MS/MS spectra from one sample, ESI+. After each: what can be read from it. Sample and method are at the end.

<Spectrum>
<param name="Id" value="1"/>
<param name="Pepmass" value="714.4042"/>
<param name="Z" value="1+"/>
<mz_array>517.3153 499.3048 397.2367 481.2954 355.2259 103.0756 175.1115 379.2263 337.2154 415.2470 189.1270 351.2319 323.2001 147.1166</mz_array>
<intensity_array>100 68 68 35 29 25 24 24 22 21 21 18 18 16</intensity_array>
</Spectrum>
Ion C36H60NO13+, likely [M+NH4]+ of C36H56O13; structure open. Elutes at 293 s.
Fragment ions: 103.0756 C5H11O2+; 147.1166 C11H15+; 175.1115 C12H15O+; 189.1270 C13H17O+; 323.2001 C22H27O2+; 337.2154 C23H29O2+; 351.2319 C24H31O2+; 355.2259 C23H31O3+; 379.2263 C25H31O3+; 415.2470 C25H35O5+; 517.3153 C30H45O7+

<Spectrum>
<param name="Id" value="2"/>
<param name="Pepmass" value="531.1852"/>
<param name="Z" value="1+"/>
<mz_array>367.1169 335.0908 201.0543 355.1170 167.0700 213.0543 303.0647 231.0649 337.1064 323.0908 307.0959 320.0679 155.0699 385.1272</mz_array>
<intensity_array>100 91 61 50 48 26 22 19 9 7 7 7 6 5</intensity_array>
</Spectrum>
Ion formula probably C27H31O11+. Elutes at 294 s.
Fragment ions: 155.0699 C8H11O3+; 167.0700 C9H11O3+; 201.0543 C12H9O3+; 213.0543 C13H9O3+; 231.0649 C13H11O4+; 307.0959 C19H15O4+; 323.0908 C19H15O5+; 335.0908 C20H15O5+; 337.1064 C20H17O5+; 355.1170 C20H19O6+; 367.1169 C21H19O6+; 385.1272 C21H21O7+

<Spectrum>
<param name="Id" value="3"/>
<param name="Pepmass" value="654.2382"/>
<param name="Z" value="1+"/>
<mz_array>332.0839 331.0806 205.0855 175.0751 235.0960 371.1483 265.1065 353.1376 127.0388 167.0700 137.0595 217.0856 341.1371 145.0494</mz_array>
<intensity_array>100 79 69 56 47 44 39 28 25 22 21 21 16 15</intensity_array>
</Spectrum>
Composition C30H40NO15+; not identified further. Elutes at 296 s.
Fragment ions: 127.0388 C6H7O3+; 137.0595 C8H9O2+; 145.0494 C6H9O4+; 167.0700 C9H11O3+; 175.0751 C11H11O2+; 205.0855 C12H13O3+; 217.0856 C13H13O3+; 235.0960 C13H15O4+; 265.1065 C14H17O5+; 331.0806 C17H15O7+; 332.0839 C9H18NO12+; 341.1371 C20H21O5+; 353.1376 C21H21O5+; 371.1483 C21H23O6+

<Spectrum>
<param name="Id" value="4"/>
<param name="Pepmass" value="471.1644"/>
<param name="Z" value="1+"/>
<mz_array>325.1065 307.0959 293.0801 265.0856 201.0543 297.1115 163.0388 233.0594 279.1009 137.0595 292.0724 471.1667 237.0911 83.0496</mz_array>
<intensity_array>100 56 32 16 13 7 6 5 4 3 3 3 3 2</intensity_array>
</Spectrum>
Ion formula probably C25H27O9+. Elutes at 299 s.
Fragment ions: 163.0388 C9H7O3+; 201.0543 C12H9O3+; 233.0594 C16H9O2+; 265.0856 C17H13O3+; 279.1009 C18H15O3+; 293.0801 C18H13O4+; 297.1115 C18H17O4+; 307.0959 C19H15O4+; 325.1065 C19H17O5+; 471.1667 C25H27O9+ precursor

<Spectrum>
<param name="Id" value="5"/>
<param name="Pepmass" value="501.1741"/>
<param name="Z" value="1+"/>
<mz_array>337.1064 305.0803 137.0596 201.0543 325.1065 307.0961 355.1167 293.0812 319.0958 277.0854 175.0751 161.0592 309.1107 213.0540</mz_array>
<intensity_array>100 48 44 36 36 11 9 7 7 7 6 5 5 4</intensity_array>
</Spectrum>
Composition C26H29O10+; not identified further. Elutes at 299 s.
Fragment ions: 137.0596 C8H9O2+; 161.0592 C10H9O2+; 175.0751 C11H11O2+; 201.0543 C12H9O3+; 213.0540 C13H9O3+; 277.0854 C18H13O3+; 293.0812 C18H13O4+; 305.0803 C19H13O4+; 307.0961 C19H15O4+; 319.0958 C20H15O4+; 325.1065 C19H17O5+; 337.1064 C20H17O5+; 355.1167 C20H19O6+

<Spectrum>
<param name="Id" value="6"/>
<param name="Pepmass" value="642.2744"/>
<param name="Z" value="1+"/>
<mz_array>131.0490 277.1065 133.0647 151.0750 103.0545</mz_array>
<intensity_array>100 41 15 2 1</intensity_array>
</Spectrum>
Ion C30H44NO14+, likely [M+NH4]+ of C30H40O14; structure open. Elutes at 302 s.
Fragment ions: 131.0490 C9H7O+; 133.0647 C9H9O+; 277.1065 C15H17O5+

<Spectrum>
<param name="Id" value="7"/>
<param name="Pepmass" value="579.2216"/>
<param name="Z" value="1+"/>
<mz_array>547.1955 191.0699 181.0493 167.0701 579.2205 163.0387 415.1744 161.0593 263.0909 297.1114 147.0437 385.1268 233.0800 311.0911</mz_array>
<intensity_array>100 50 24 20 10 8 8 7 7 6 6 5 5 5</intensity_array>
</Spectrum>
Composition C32H35O10+; not identified further. Elutes at 302 s.
Fragment ions: 147.0437 C9H7O2+; 161.0593 C10H9O2+; 163.0387 C9H7O3+; 167.0701 C9H11O3+; 181.0493 C9H9O4+; 191.0699 C11H11O3+; 233.0800 C13H13O4+; 263.0909 C14H15O5+; 297.1114 C18H17O4+; 311.0911 C18H15O5+; 385.1268 C21H21O7+; 415.1744 C23H27O7+; 547.1955 C31H31O9+ (loss of CH4O); 579.2205 C32H35O10+ precursor

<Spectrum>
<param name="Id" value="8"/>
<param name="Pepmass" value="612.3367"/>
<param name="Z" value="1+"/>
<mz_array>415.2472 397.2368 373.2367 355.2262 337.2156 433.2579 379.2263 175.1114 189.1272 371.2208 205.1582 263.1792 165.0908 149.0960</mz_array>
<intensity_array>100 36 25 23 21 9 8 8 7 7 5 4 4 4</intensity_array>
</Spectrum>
Ion C31H50NO11+, likely [M+NH4]+ of C31H46O11; structure open. Elutes at 304 s.
Fragment ions: 165.0908 C10H13O2+; 175.1114 C12H15O+; 189.1272 C13H17O+; 205.1582 C14H21O+; 263.1792 C20H23+; 355.2262 C23H31O3+; 371.2208 C23H31O4+; 373.2367 C23H33O4+; 415.2472 C25H35O5+; 433.2579 C25H37O6+

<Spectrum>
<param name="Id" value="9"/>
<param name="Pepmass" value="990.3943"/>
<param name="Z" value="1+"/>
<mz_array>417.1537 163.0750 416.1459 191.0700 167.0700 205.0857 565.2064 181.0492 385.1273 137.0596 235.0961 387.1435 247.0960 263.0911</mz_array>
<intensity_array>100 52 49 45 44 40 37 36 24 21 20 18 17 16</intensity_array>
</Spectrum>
Composition C48H64NO21+; not identified further. Elutes at 310 s.
Fragment ions: 137.0596 C8H9O2+; 163.0750 C10H11O2+; 167.0700 C9H11O3+; 181.0492 C9H9O4+; 191.0700 C11H11O3+; 205.0857 C12H13O3+; 235.0961 C13H15O4+; 247.0960 C14H15O4+; 263.0911 C14H15O5+; 385.1273 C21H21O7+; 387.1435 C21H23O7+; 416.1459 C32H18N+; 417.1537 C22H25O8+; 565.2064 C31H33O10+

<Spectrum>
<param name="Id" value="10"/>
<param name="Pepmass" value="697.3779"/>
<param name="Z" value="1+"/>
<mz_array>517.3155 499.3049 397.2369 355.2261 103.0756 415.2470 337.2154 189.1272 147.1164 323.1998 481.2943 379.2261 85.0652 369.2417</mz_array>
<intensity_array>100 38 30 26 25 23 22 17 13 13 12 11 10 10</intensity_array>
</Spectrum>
Ion C36H57O13+, likely [M+H]+ of C36H56O13; structure open. Elutes at 313 s.
Fragment ions: 85.0652 C5H9O+; 103.0756 C5H11O2+; 147.1164 C11H15+; 189.1272 C13H17O+; 323.1998 C22H27O2+; 337.2154 C23H29O2+; 355.2261 C23H31O3+; 369.2417 C24H33O3+; 379.2261 C25H31O3+; 397.2369 C25H33O4+; 415.2470 C25H35O5+; 499.3049 C30H43O6+; 517.3155 C30H45O7+

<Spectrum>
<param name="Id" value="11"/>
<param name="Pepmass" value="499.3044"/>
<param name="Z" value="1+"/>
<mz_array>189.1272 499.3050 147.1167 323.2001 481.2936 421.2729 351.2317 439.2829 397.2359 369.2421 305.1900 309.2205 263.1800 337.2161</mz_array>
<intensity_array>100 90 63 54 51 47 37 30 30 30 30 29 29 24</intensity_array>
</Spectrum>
Composition C30H43O6+; not identified further. Possibly formed in the source. May be an in-source fragment of scan 10. Elutes at 314 s.
Fragment ions: 147.1167 C11H15+; 189.1272 C13H17O+; 263.1800 C20H23+; 305.1900 C22H25O+; 309.2205 C22H29O+; 323.2001 C22H27O2+; 337.2161 C23H29O2+; 351.2317 C24H31O2+; 369.2421 C24H33O3+; 397.2359 C25H33O4+; 421.2729 C28H37O3+ (loss of C2H6O3); 439.2829 C28H39O4+ (loss of C2H4O2); 481.2936 C30H41O5+ (loss of H2O); 499.3050 C30H43O6+ precursor

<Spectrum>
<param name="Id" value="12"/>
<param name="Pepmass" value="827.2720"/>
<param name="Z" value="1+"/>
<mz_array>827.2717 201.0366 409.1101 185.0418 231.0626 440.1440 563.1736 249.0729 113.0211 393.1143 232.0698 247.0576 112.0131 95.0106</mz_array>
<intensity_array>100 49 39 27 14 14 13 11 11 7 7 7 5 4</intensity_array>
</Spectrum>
Ion C39H48NaO18+, likely [M+Na]+ of C39H48O18; structure open. Class: Lignan glycosides. Elutes at 315 s.
Fragment ions: 95.0106 C3H4NaO2+; 113.0211 C3H6NaO3+; 185.0418 C6H10NaO5+; 201.0366 C6H10NaO6+; 231.0626 C11H12NaO4+; 232.0698 C11H13NaO4+•; 247.0576 C11H12NaO5+; 249.0729 C11H14NaO5+; 409.1101 C17H22NaO10+; 440.1440 C22H25NaO8+•; 827.2717 C39H48NaO18+ precursor

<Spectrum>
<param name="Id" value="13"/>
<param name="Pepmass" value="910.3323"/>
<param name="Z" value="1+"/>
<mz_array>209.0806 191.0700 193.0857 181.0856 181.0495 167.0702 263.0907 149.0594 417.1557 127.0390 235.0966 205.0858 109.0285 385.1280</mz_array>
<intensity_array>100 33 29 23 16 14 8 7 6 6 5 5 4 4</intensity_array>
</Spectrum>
Ion C42H56NO21+, likely [M+NH4]+ of C42H52O21; structure open. Class: Lignan glycosides. Elutes at 315 s.
Fragment ions: 109.0285 C6H5O2+; 127.0390 C6H7O3+; 149.0594 C9H9O2+; 167.0702 C9H11O3+; 181.0495 C9H9O4+; 181.0856 C10H13O3+; 191.0700 C11H11O3+; 193.0857 C11H13O3+; 205.0858 C12H13O3+; 209.0806 C11H13O4+; 235.0966 C13H15O4+; 263.0907 C14H15O5+; 385.1280 C21H21O7+; 417.1557 C22H25O8+

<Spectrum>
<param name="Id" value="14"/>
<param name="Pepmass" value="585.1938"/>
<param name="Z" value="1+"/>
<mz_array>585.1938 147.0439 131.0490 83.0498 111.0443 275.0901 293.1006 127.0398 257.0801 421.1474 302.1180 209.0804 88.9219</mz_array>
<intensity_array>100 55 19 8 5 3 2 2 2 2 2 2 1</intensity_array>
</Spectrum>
Composition C30H33O12+; not identified further. Elutes at 317 s.
Fragment ions: 83.0498 C5H7O+; 111.0443 C6H7O2+; 127.0398 C6H7O3+; 131.0490 C9H7O+; 147.0439 C9H7O2+; 585.1938 C30H33O12+ precursor

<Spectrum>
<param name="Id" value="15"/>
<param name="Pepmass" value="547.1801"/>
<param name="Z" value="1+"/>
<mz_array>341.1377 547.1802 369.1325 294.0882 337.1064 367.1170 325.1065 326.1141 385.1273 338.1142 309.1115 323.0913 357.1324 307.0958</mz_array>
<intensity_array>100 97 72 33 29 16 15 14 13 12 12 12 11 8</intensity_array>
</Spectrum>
Ion formula probably C27H31O12+. Elutes at 317 s.
Fragment ions: 294.0882 C18H14O4+•; 307.0958 C19H15O4+; 309.1115 C19H17O4+; 323.0913 C19H15O5+; 325.1065 C19H17O5+; 326.1141 C19H18O5+•; 337.1064 C20H17O5+; 338.1142 C20H18O5+•; 341.1377 C20H21O5+; 357.1324 C20H21O6+; 367.1170 C21H19O6+; 369.1325 C21H21O6+; 385.1273 C21H21O7+; 547.1802 C27H31O12+ precursor

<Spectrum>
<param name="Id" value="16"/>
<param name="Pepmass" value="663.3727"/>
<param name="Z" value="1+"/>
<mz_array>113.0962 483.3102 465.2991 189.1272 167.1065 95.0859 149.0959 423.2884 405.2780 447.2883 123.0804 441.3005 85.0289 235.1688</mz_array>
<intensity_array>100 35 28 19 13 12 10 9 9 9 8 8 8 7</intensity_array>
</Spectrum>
Composition C36H55O11+; not identified further. Elutes at 319 s.
Fragment ions: 85.0289 C4H5O2+; 95.0859 C7H11+; 113.0962 C7H13O+; 123.0804 C8H11O+; 149.0959 C10H13O+; 167.1065 C10H15O2+; 189.1272 C13H17O+; 235.1688 C15H23O2+; 405.2780 C28H37O2+; 423.2884 C28H39O3+; 441.3005 C28H41O4+; 465.2991 C30H41O4+; 483.3102 C30H43O5+

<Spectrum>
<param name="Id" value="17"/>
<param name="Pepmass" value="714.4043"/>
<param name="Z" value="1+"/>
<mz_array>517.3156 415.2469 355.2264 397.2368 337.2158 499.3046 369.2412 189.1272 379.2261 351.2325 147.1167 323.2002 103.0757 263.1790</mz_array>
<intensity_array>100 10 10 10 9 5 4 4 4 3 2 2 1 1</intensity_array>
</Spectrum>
Ion C36H60NO13+, likely [M+NH4]+ of C36H56O13; structure open. Elutes at 321 s.
Fragment ions: 189.1272 C13H17O+; 337.2158 C23H29O2+; 355.2264 C23H31O3+; 369.2412 C24H33O3+; 415.2469 C25H35O5+; 517.3156 C30H45O7+

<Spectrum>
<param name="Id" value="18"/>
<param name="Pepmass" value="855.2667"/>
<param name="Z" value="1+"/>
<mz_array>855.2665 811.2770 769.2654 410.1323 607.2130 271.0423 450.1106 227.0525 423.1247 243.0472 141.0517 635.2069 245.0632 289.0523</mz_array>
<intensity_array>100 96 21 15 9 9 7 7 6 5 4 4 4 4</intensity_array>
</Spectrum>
Ion C40H48NaO19+, likely [M+Na]+ of C40H48O19; structure open. Elutes at 321 s.
Possible structures for C40H48O19 [M+Na]+ (probability): COc1cc(C(O)C(COC2OC(COC(=O)CC(=O)O)C(O)C(O)C2O)Oc2c(OC)cc(C3OCC4C(c5ccc(O)c(OC)c5)OCC34)cc2OC)ccc1O (in silico) (12%); not listed (88%)
Fragment ions: 141.0517 C5H10NaO3+; 227.0525 C8H12NaO6+; 243.0472 C8H12NaO7+; 245.0632 C8H14NaO7+; 271.0423 C9H12NaO8+; 607.2130 C31H36NaO11+; 769.2654 C37H46NaO16+ (loss of C3H2O3); 811.2770 C39H48NaO17+ (loss of CO2); 855.2665 C40H48NaO19+ precursor

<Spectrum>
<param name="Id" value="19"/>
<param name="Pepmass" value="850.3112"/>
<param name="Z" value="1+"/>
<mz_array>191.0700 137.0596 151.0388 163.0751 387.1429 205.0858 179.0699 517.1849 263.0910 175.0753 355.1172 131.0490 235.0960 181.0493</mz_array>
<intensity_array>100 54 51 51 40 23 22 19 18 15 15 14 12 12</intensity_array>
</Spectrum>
Ion C40H52NO19+, likely [M+NH4]+ of C40H48O19; structure open. Elutes at 321 s.
Fragment ions: 131.0490 C9H7O+; 137.0596 C8H9O2+; 151.0388 C8H7O3+; 163.0751 C10H11O2+; 175.0753 C11H11O2+; 179.0699 C10H11O3+; 181.0493 C9H9O4+; 191.0700 C11H11O3+; 205.0858 C12H13O3+; 235.0960 C13H15O4+; 263.0910 C14H15O5+; 355.1172 C20H19O6+; 387.1429 C21H23O7+; 517.1849 C30H29O8+

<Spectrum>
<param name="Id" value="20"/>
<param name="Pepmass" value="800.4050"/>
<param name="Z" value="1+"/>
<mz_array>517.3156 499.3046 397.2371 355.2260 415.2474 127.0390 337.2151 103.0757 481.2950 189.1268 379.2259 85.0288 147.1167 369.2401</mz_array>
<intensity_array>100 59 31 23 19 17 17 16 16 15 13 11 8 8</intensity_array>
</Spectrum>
Ion C39H62NO16+, likely [M+NH4]+ of C39H58O16; structure open. Elutes at 324 s.
Fragment ions: 85.0288 C4H5O2+; 103.0757 C5H11O2+; 127.0390 C6H7O3+; 147.1167 C11H15+; 189.1268 C13H17O+; 337.2151 C23H29O2+; 355.2260 C23H31O3+; 379.2259 C25H31O3+; 397.2371 C25H33O4+; 415.2474 C25H35O5+; 481.2950 C30H41O5+; 499.3046 C30H43O6+; 517.3156 C30H45O7+

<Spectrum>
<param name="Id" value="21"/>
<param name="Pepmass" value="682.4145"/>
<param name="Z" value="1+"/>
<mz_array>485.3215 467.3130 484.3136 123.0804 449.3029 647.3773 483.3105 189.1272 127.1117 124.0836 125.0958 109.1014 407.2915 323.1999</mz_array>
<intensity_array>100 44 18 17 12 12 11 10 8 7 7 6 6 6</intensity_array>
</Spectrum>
Composition C36H60NO11+; not identified further. Elutes at 329 s.
Fragment ions: 109.1014 C8H13+; 123.0804 C8H11O+; 125.0958 C8H13O+; 127.1117 C8H15O+; 189.1272 C13H17O+; 323.1999 C22H27O2+; 484.3136 C22H46NO10+; 647.3773 C36H55O10+ (loss of H2O + NH3)

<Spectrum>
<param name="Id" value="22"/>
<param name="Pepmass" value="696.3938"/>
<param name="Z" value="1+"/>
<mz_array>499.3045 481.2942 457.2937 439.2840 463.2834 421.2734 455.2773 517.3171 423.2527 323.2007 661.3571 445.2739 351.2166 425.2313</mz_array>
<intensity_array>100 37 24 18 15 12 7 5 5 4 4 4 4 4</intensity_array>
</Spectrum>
Ion C36H58NO12+, likely [M+NH4]+ of C36H54O12; structure open. Elutes at 330 s.
Possible structures for C36H54O12 [M+NH4]+ (probability): arvenin III, CC(C)(O)C=CC(=O)C(C)(O)C1C(O)CC2(C)C3CC=C4C(CC(OC5OC(CO)C(O)C(O)C5O)C(=O)C4(C)C)C3(C)C(=O)CC12C (21%); not listed (79%)
Fragment ions: 323.2007 C22H27O2+; 351.2166 C20H31O5+; 439.2840 C28H39O4+; 455.2773 C28H39O5+; 457.2937 C28H41O5+; 499.3045 C30H43O6+; 517.3171 C30H45O7+; 661.3571 C36H53O11+ (loss of H2O + NH3)

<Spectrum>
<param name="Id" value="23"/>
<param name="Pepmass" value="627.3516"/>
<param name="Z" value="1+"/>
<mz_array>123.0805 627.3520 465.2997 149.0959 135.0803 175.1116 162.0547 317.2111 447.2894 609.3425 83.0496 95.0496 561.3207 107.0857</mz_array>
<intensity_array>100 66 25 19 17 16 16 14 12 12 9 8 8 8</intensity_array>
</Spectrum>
Composition C36H51O9+; not identified further. Elutes at 331 s.
Fragment ions: 83.0496 C5H7O+; 95.0496 C6H7O+; 107.0857 C8H11+; 123.0805 C8H11O+; 135.0803 C9H11O+; 149.0959 C10H13O+; 175.1116 C12H15O+; 317.2111 C20H29O3+; 447.2894 C30H39O3+; 465.2997 C30H41O4+; 561.3207 C35H45O6+ (loss of CH6O3); 609.3425 C36H49O8+ (loss of H2O); 627.3520 C36H51O9+ precursor

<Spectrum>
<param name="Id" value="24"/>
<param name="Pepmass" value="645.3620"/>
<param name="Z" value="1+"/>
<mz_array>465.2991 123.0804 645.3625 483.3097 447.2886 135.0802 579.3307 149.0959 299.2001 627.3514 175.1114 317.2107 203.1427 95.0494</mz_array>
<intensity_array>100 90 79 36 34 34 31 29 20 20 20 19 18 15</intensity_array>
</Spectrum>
Composition C36H53O10+; not identified further. Elutes at 331 s.
Fragment ions: 95.0494 C6H7O+; 123.0804 C8H11O+; 135.0802 C9H11O+; 149.0959 C10H13O+; 175.1114 C12H15O+; 203.1427 C14H19O+; 299.2001 C20H27O2+; 317.2107 C20H29O3+; 447.2886 C30H39O3+; 465.2991 C30H41O4+; 483.3097 C30H43O5+; 579.3307 C35H47O7+ (loss of CH6O3); 627.3514 C36H51O9+ (loss of H2O); 645.3625 C36H53O10+ precursor

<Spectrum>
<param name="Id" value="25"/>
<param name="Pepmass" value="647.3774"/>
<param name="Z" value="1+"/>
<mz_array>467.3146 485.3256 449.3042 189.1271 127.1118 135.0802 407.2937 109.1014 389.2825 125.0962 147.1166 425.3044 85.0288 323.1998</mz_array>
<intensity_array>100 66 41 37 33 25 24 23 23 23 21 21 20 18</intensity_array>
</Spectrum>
Composition C36H55O10+; not identified further. Elutes at 332 s.
Fragment ions: 85.0288 C4H5O2+; 109.1014 C8H13+; 125.0962 C8H13O+; 127.1118 C8H15O+; 135.0802 C9H11O+; 147.1166 C11H15+; 189.1271 C13H17O+; 323.1998 C22H27O2+; 389.2825 C28H37O+; 407.2937 C28H39O2+; 425.3044 C28H41O3+; 449.3042 C30H41O3+; 467.3146 C30H43O4+; 485.3256 C30H45O5+

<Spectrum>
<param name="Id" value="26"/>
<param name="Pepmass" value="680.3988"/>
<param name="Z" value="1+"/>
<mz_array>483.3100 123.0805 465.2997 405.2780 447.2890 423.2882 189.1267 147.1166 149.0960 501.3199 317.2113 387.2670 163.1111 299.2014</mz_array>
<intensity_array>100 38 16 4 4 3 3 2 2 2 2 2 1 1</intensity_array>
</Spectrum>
Ion C36H58NO11+, likely [M+NH4]+ of C36H54O11; structure open. Elutes at 333 s.
Possible structures for C36H54O11 [M+NH4]+ (probability): PicfeltarraeninX, CC(C)C1=CC(=O)C(C)(C2C(O)CC3(C)C4CC=C5C(CC(OC6OC(CO)C(O)C(O)C6O)C(O)C5(C)C)C4(C)C(=O)CC23C)O1 (6%); C=C(C)C=CC(O)C(C)(O)C1C(O)CC2(C)C3CC=C4C(CC(OC5OC(CO)C(O)C(O)C5O)C(=O)C4(C)C)C3(C)C(=O)CC12C (in silico) (5%); CC(C)(O)CCC(=O)C(C)(O)C1CCC2(C)C3CC=C4C(C=C(OC5OC(CO)C(O)C(O)C5O)C(=O)C4(C)C)C3(C)C(=O)CC12C (4%); not listed (85%)
Fragment ions: 123.0805 C8H11O+; 483.3100 C30H43O5+

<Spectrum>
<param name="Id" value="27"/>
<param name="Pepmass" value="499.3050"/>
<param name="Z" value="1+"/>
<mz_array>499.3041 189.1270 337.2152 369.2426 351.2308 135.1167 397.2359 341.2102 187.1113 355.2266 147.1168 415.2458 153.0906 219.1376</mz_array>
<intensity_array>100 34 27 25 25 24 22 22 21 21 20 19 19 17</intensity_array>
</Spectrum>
Composition C30H43O6+; not identified further. Elutes at 337 s.
Fragment ions: 135.1167 C10H15+; 147.1168 C11H15+; 153.0906 C9H13O2+; 187.1113 C13H15O+; 189.1270 C13H17O+; 219.1376 C14H19O2+; 337.2152 C23H29O2+; 341.2102 C22H29O3+; 351.2308 C24H31O2+; 355.2266 C23H31O3+; 369.2426 C24H33O3+; 397.2359 C25H33O4+; 499.3041 C30H43O6+ precursor

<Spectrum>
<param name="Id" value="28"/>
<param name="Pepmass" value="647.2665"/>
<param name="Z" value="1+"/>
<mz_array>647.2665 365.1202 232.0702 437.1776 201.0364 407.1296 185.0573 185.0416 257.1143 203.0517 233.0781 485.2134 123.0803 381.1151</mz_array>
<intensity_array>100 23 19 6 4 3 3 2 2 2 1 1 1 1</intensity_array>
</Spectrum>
Ion C31H44NaO13+, likely [M+Na]+ of C31H44O13; structure open. Elutes at 341 s.
Fragment ions: 123.0803 C8H11O+; 185.0416 C6H10NaO5+; 185.0573 C10H10NaO2+; 201.0364 C6H10NaO6+; 232.0702 C11H13NaO4+•; 233.0781 C11H14NaO4+; 257.1143 C14H18NaO3+; 365.1202 C16H22NaO8+; 381.1151 C16H22NaO9+; 407.1296 C18H24NaO9+; 437.1776 C20H30NaO9+; 485.2134 C25H34NaO8+; 647.2665 C31H44NaO13+ precursor

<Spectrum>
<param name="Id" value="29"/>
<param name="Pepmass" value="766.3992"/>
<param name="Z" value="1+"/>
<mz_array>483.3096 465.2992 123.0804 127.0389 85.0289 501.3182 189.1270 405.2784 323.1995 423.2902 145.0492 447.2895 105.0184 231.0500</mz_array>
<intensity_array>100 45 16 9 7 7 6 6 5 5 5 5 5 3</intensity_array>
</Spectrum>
Ion C39H60NO14+, likely [M+NH4]+ of C39H56O14; structure open. Class: Steroids and steroid derivatives. Elutes at 342 s.
Fragment ions: 85.0289 C4H5O2+; 105.0184 C3H5O4+; 123.0804 C8H11O+; 127.0389 C6H7O3+; 145.0492 C6H9O4+; 189.1270 C13H17O+; 323.1995 C22H27O2+; 405.2784 C28H37O2+; 423.2902 C28H39O3+; 447.2895 C30H39O3+; 465.2992 C30H41O4+; 483.3096 C30H43O5+

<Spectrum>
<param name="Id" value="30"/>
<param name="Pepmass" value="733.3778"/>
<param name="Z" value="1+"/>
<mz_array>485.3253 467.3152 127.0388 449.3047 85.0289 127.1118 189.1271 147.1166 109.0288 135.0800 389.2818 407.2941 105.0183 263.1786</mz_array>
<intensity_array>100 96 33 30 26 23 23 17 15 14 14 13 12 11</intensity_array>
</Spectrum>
Ion C39H57O13+, likely [M+H]+ of C39H56O13; structure open. Elutes at 345 s.
Fragment ions: 85.0289 C4H5O2+; 105.0183 C3H5O4+; 109.0288 C6H5O2+; 127.0388 C6H7O3+; 127.1118 C8H15O+; 135.0800 C9H11O+; 147.1166 C11H15+; 189.1271 C13H17O+; 263.1786 C20H23+; 407.2941 C28H39O2+; 449.3047 C30H41O3+; 467.3152 C30H43O4+; 485.3253 C30H45O5+

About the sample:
Organism: Veronicastrum virginicum
Instrument: Orbitrap Fusion
Sample: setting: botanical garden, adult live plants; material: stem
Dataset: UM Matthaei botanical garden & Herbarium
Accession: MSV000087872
